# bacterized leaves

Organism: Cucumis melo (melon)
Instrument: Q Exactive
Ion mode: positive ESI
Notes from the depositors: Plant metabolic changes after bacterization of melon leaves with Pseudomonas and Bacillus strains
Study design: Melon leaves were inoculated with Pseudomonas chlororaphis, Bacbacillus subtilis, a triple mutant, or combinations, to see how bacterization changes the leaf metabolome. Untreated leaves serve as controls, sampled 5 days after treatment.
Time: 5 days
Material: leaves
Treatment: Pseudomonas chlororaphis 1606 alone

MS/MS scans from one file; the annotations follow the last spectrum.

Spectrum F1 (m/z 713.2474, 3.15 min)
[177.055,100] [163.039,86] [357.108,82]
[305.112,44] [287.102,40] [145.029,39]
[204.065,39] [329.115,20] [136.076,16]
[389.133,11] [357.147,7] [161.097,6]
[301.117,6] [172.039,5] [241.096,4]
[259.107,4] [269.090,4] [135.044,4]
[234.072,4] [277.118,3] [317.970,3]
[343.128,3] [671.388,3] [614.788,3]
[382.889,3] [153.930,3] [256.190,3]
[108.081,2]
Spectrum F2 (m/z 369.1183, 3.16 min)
[207.065,100] [C11H11O4+] [175.039,60] [C10H7O3+] [147.044,20] [C9H7O2+]
[119.049,17] [C8H7O+] [351.107,15] [C17H19O8+] [81.034,11] [C5H5O+]
[91.054,6] [C7H7+] [109.028,5] [C6H5O2+] [85.028,3]
Spectrum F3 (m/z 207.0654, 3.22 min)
[175.039,100] [C10H7O3+] [119.049,74] [C8H7O+] [147.044,71] [C9H7O2+]
[207.066,33] [C11H11O4+ precursor] [91.054,30] [C7H7+] [192.042,10]
[179.070,7] [C10H11O3+] [157.040,4] [164.047,2]
Spectrum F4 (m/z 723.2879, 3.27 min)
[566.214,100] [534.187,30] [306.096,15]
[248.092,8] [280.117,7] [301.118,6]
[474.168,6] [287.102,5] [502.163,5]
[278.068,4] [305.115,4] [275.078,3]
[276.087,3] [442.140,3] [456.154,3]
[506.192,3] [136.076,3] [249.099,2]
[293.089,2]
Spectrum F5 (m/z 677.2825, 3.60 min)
[371.124,100] [C19H19N2O6+] [339.098,51] [C18H15N2O5+] [150.091,33] [C9H12NO+]
[311.102,26] [C17H15N2O4+] [472.164,15] [C27H24N2O6+•] [122.097,8] [C8H12N+]
[496.168,8] [473.170,8] [C27H25N2O6+] [520.210,6]
[488.186,5] [C32H26NO4+] [376.247,4] [177.056,4]
[323.100,4] [194.839,4]
Spectrum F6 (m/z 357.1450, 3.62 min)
[206.045,100] [C10H8NO4+] [220.061,69] [C11H10NO4+] [357.144,10] [C19H21N2O5+ precursor]
[138.091,7] [C8H12NO+] [204.066,6] [C11H10NO3+] [150.091,3]
[208.061,2] [194.045,2] [343.129,2]
Spectrum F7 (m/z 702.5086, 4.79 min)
[573.488,100] [C37H65O4+] [95.086,18] [C7H11+] [81.070,16] [C6H9+]
[93.070,14] [C7H9+] [121.101,12] [C9H13+] [109.101,12] [C8H13+]
[169.026,11] [C4H10O5P+] [83.086,5] [C6H11+] [135.117,5] [C10H15+]
[85.101,5] [C6H13+] [107.085,5] [C8H11+] [91.054,3]
[123.117,3] [147.117,3] [261.219,3]
[210.010,3] [79.055,3] [97.101,3]
[119.086,2]
Spectrum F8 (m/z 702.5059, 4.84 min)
[573.488,100] [C37H65O4+] [95.086,24] [C7H11+] [81.070,20] [C6H9+]
[93.070,19] [C7H9+] [79.054,11] [C6H7+] [109.101,11] [C8H13+]
[91.054,10] [C7H7+] [169.026,10] [C4H10O5P+] [107.086,9] [C8H11+]
[121.101,9] [C9H13+] [85.101,9] [C6H13+] [83.086,8] [C6H11+]
[135.116,5] [C10H15+] [105.070,4] [313.272,4]
[145.101,3] [119.085,3] [133.101,3]
[161.133,3] [97.101,3] [131.086,3]
[239.237,3] [276.785,2] [286.907,2]
[137.132,2] [110.894,2]

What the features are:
F1 (713.2474): No annotation.
F2 (369.1183): Composition C17H21O9+; not identified further.
F3 (207.0654): Composition C11H11O4+; not identified further. Likely class: Cinnamic acids and derivatives.
F4 (723.2879): No confident match or formula.
F5 (677.2825): Composition C35H41N4O10+; not identified further. Likely class: Tetrapyrroles and derivatives.
F6 (357.1450): Composition C19H21N2O5+; not identified further.
F7 (702.5086): Composition C38H73NO8P+; not identified further. Likely class: Glycerophospholipids.
F8 (702.5059): Composition C38H73NO8P+; not identified further. Likely class: Glycerophospholipids.
